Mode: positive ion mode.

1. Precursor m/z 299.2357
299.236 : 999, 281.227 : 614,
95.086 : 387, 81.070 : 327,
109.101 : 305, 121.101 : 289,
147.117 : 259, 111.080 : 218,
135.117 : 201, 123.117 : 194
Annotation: Composition C21H31O+; not identified further. Observed at 4.7 min.
Assigned peaks: 81.070 C6H9+; 95.086 C7H11+; 109.101 C8H13+; 111.080 C7H11O+; 121.101 C9H13+; 123.117 C9H15+; 135.117 C10H15+; 147.117 C11H15+; 281.227 C21H29+ (H2O lost); 299.236 precursor

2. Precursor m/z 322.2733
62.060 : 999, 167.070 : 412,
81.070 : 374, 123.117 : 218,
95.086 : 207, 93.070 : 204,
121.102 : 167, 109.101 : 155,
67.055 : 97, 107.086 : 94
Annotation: Fragments are those of a N-acylethanolamine. Mass fits NAE 18:3, C20H35NO2, as [M+H]+. Observed at 4.7 min.
Assigned peaks: 62.060 C2H8NO+; 67.055 C5H7+; 81.070 C6H9+; 93.070 C7H9+; 95.086 C7H11+; 107.086 C8H11+; 109.101 C8H13+; 121.102 C9H13+; 123.117 C9H15+

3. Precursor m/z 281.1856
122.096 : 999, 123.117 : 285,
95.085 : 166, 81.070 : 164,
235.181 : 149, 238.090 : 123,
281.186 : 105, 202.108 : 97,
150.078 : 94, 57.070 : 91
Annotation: Composition C15H25N2O3+; not identified further. Observed at 4.7 min.
Assigned peaks: 57.070 C4H9+; 81.070 C6H9+; 95.085 C7H11+; 122.096 C8H12N+; 123.117 C9H15+; 235.181 C14H23N2O+ (CH2O2 lost); 281.186 precursor

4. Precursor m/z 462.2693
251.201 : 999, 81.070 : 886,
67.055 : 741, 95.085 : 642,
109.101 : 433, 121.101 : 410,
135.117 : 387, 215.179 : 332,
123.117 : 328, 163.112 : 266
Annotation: Likely formula C22H36O9 ([M+NH4]+, ion C22H40NO9+). Observed at 4.7 min.
Assigned peaks: 67.055 C5H7+; 81.070 C6H9+; 95.085 C7H11+; 109.101 C8H13+; 121.101 C9H13+; 123.117 C9H15+; 135.117 C10H15+; 163.112 C11H15O+; 215.179 C16H23+; 251.201 C16H27O2+

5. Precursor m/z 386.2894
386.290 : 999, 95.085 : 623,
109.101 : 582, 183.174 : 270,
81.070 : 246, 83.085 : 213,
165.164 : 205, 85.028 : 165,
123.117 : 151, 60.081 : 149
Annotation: Likely formula C21H39NO5 ([M+H]+, ion C21H40NO5+). Observed at 5.1 min.
Assigned peaks: 60.081 C3H10N+; 81.070 C6H9+; 83.085 C6H11+; 85.028 C4H5O2+; 95.085 C7H11+; 109.101 C8H13+; 123.117 C9H15+; 165.164 C12H21+; 183.174 C12H23O+; 386.290 precursor

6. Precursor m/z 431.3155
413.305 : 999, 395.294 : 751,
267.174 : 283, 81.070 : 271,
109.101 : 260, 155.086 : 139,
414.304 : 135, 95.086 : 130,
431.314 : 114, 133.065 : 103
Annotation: Composition C27H43O4+; not identified further. Class: Steroids and steroid derivatives. Observed at 5.1 min.
Assigned peaks: 81.070 C6H9+; 95.086 C7H11+; 109.101 C8H13+; 133.065 C9H9O+; 155.086 C12H11+; 395.294 C27H39O2+ (2 H2O lost); 413.305 C27H41O3+ (H2O lost); 431.314 precursor

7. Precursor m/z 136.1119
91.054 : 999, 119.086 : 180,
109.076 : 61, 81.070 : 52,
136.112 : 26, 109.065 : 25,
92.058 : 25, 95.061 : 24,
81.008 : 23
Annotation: Composition C9H14N+; not identified further. Class: Benzene and substituted derivatives. Observed at 5.1 min.
Assigned peaks: 81.070 C6H9+ (C3H5N lost); 91.054 C7H7+ (C2H7N lost); 119.086 C9H11+ (NH3 lost); 136.112 precursor

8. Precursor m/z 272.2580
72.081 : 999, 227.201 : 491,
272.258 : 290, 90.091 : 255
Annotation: Level 3: related to the [M+H]+ ion of Lauryl diethanolamide, CCCCCCCCCCCC(=O)N(CCO)CCO, with -O (-15.9949 Da). 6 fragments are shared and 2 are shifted. Likely C16H33NO2, observed as [M+H]+. Probably one oxygen fewer (a deoxy form); the site is not known. The formula is firmer than the structure. Observed at 5.4 min.
Assigned peaks: 72.081 C4H10N+; 90.091 C4H12NO+; 227.201 C14H27O2+ (C2H7N lost); 272.258 precursor

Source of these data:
Sample origin: Homo sapiens
Mass spectrometer: Q Exactive
Preparation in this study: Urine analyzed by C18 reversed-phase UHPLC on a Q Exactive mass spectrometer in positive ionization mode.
Sample: method: C18 RP-UHPLC positive mode, Q Exactive; material: urine; clinical group: healthy
Dataset: SEED Grants - - Urine
Keywords: GNPS, Urine, SEED Grants, Metabolomics
Repository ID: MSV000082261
